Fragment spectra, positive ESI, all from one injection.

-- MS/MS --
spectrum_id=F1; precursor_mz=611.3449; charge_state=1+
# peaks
* 180.103: 8 <C10H14NO2+>
* 277.100: 12
* 301.156: 22 <C17H21N2O3+>
* 329.148: 11
* 339.143: 8
* 343.166: 14 <C19H23N2O4+>
* 344.175: 49 <C22H22N3O+>
* 345.173: 9 <C21H21N4O+>
* 468.194: 8
* 468.250: 100 <C26H34N3O5+>
* 469.257: 40 <C26H35N3O5+•>
* 593.335: 53 <C33H45N4O6+>
* 594.341: 36 <C33H46N4O6+•>
* 611.338: 12
Assignment: C33H47N4O7+; most likely C33H46N4O7 as [M+H]+. No structure assigned. Class: Tetrapyrroles and derivatives. Estimated probability 0.96. Retention time: 242 s.
Chance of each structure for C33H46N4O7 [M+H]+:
0.06 CCC1C(C=C2NC(Cc3[nH]c(CC4NC(=O)C(C(C)O)=C4C)c(C)c3CCC(=O)O)=C(CCC(=O)O)C2C)NC(=O)C1C
0.06 CC=C1C(O)NC(Cc2[nH]c(C=c3[nH]c(=C(O)C4NC(=O)C(C)C4CC)c(C)c3CCC(=O)O)c(CCC(=O)O)c2C)C1C
0.88 other

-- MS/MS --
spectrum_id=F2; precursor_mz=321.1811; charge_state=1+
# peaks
* 83.086: 19 <C6H11+>
* 108.081: 92 <C7H10N+>
* 109.083: 8
* 126.092: 28 <C7H12NO+>
* 136.076: 76 <C8H10NO+>
* 137.079: 9
* 150.092: 100 <C9H12NO+>
* 151.095: 9
* 168.102: 63 <C9H14NO2+>
* 178.086: 35
* 196.097: 27 <C10H14NO3+>
* 233.164: 13
* 261.159: 8 <C15H21N2O2+>
* 275.177: 11 <C16H23N2O2+>
Assignment: C17H25N2O4+; most likely C17H24N2O4 as [M+H]+. No structure assigned. Estimated probability 0.90. Retention time: 240 s.

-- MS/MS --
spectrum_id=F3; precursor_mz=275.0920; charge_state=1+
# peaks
* 91.054: 30 <C7H7+>
* 107.050: 100 <C7H7O+>
* 119.049: 44 <C8H7O+>
* 120.057: 21 <C8H8O+•>
* 135.044: 53 <C8H7O2+>
* 136.050: 19
* 141.071: 16
* 145.066: 19 <C10H9O+>
* 165.071: 40 <C13H9+>
* 183.083: 27
* 193.065: 13 <C14H9O+>
* 211.074: 20
* 229.087: 70 <C14H13O3+>
* 230.088: 13
Assignment: C15H15O5+; most likely C15H14O5 as [M+H]+. No structure assigned. Class: Stilbenes. Estimated probability 0.97. Retention time: 202 s.
Chance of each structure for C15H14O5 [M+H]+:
0.06 O=C(O)C(Cc1ccc(O)cc1)c1cc(O)cc(O)c1 (in silico)
0.03 3-(2,4-dihydroxyphenyl)-2-(4-hydroxyphenyl)propanoic acid, O=C(O)C(Cc1ccc(O)cc1O)c1ccc(O)cc1
0.03 O=C(O)C(Cc1cccc(O)c1)c1cc(O)cc(O)c1 (in silico)
0.88 other

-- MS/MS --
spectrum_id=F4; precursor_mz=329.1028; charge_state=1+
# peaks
* 107.049: 14 <C7H7O+>
* 144.058: 10
* 191.086: 12 <C15H11+>
* 209.096: 14 <C15H13O+>
* 219.081: 34 <C16H11O+>
* 221.097: 10 <C16H13O+>
* 235.076: 11 <C16H11O2+>
* 237.091: 51 <C16H13O2+>
* 247.076: 100 <C17H11O2+>
* 248.079: 19
* 249.090: 11
* 263.071: 33 <C17H11O3+>
* 265.086: 34 <C17H13O3+>
* 277.087: 10
Assignment: C18H17O6+; most likely C18H16O6 as [M+H]+. No structure assigned. Estimated probability 0.90. Retention time: 213 s.

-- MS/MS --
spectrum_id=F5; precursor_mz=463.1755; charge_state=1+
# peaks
* 133.065: 19 <C9H9O+>
* 136.062: 11
* 145.068: 19
* 152.058: 13
* 237.091: 15 <C16H13O2+>
* 253.085: 100 <C16H13O3+>
* 254.090: 12
* 261.094: 19
* 279.102: 49 <C18H15O3+>
* 280.110: 14 <C18H16O3+•>
* 295.098: 14 <C18H15O4+>
* 399.157: 11
* 427.153: 22 <C27H23O5+>
* 445.164: 25 <C27H25O6+>
Assignment: The ion is C27H27O7+. Estimated probability 0.95. Retention time: 268 s.

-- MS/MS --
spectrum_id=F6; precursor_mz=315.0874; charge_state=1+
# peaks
* 93.070: 4
* 123.079: 5
* 135.043: 4
* 137.024: 3
* 153.019: 4 <C7H5O4+>
* 161.095: 4
* 199.075: 4
* 209.062: 4
* 255.065: 100 <C15H11O4+>
* 256.068: 16
* 269.080: 7
* 274.046: 5
* 287.157: 4
* 302.043: 10
Assignment: The ion is C17H15O6+. Estimated probability 0.97. Retention time: 250 s.

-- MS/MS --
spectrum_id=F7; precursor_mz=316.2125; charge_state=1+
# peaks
* 79.054: 3
* 81.070: 13 <C6H9+>
* 84.082: 9
* 102.092: 100 <C5H12NO+>
* 103.095: 4
* 115.040: 12 <C5H7O3+>
* 123.118: 12 <C9H15+>
* 125.062: 3
* 128.108: 5 <C7H14NO+>
* 131.003: 3
* 184.172: 3
* 259.132: 2
* 287.088: 3
* 316.213: 19 <C16H30NO5+ precursor>
Assignment: C16H30NO5+; most likely C16H29NO5 as [M+H]+. No structure assigned. Class: Fatty Acyls. Estimated probability 0.90. Retention time: 156 s.
Chance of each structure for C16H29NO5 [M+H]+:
0.11 COC(=O)CCC(=O)OCCN1C(C)(C)CC(O)CC1(C)C
0.03 CC1(C)CC(OC(=O)CCCC(=O)O)CC(C)(C)N1CCO (in silico)
0.03 COC(=O)CCC(=O)OC1CC(C)(C)N(CCO)C(C)(C)C1 (in silico)
0.83 other

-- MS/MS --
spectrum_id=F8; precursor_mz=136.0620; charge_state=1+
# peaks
* 82.041: 5 <C3H4N3+>
* 92.025: 17 <C4H2N3+>
* 94.041: 19 <C4H4N3+>
* 95.063: 5
* 102.929: 5
* 110.035: 36
* 118.921: 31
* 119.036: 100 <C5H3N4+>
* 120.039: 8
* 136.062: 44 <C5H6N5+ precursor>
Assignment: The ion is C5H6N5+. Class: Imidazopyrimidines. Estimated probability 1.00. Retention time: 19 s.

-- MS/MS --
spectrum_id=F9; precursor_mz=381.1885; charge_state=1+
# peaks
* 121.063: 38 <C6H10NaO+>
* 123.042: 62
* 179.067: 26
* 179.105: 25 <C9H16NaO2+>
* 181.086: 43 <C10H13O3+>
* 193.085: 46 <C9H14NaO3+>
* 195.100: 31 <C9H16NaO3+>
* 209.078: 100 <C9H14NaO4+>
* 223.093: 36
* 237.111: 26
* 307.149: 23
* 379.177: 29
* 379.209: 34
* 381.188: 68 <C18H30NaO7+ precursor>
Assignment: C18H30NaO7+; most likely C18H30O7 as [M+Na]+. No structure assigned. Estimated probability 0.92. Retention time: 701 s.

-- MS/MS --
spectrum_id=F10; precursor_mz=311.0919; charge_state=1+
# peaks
* 107.050: 13 <C7H7O+>
* 121.028: 4
* 145.066: 6 <C10H9O+>
* 191.087: 8 <C15H11+>
* 211.077: 5 <C14H11O2+>
* 219.081: 19 <C16H11O+>
* 231.081: 4 <C17H11O+>
* 237.091: 11 <C16H13O2+>
* 247.076: 100 <C17H11O2+>
* 248.078: 22
* 265.087: 13 <C17H13O3+>
* 266.090: 4
* 275.072: 5 <C18H11O3+>
* 311.091: 5 <C18H15O5+ precursor>
Assignment: C18H15O5+; most likely C18H14O5 as [M+H]+. No structure assigned. Estimated probability 0.88. Retention time: 214 s.

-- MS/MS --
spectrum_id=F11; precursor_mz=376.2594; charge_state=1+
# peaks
* 125.072: 2 <C6H9N2O+>
* 208.146: 4 <C11H18N3O+>
* 209.130: 16 <C11H17N2O2+>
* 210.130: 3
* 218.128: 6
* 275.177: 10 <C16H23N2O2+>
* 276.180: 2
* 292.202: 27 <C16H26N3O2+>
* 293.188: 17 <C16H25N2O3+>
* 294.191: 2
* 302.187: 32 <C17H24N3O2+>
* 303.190: 4
* 358.250: 4 <C21H32N3O2+>
* 376.260: 100 <C21H34N3O3+ precursor>
Assignment: The ion is C21H34N3O3+. Class: Benzene and substituted derivatives. Estimated probability 0.94. Retention time: 328 s.

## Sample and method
Organism: Ceratotherium simum simum
MS platform: maXis
Study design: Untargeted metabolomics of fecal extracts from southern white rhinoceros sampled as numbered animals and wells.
Material: feces
Extract: methanol
Method: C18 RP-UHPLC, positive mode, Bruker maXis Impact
Data set: SD Zoo - TheWilds - Maxis
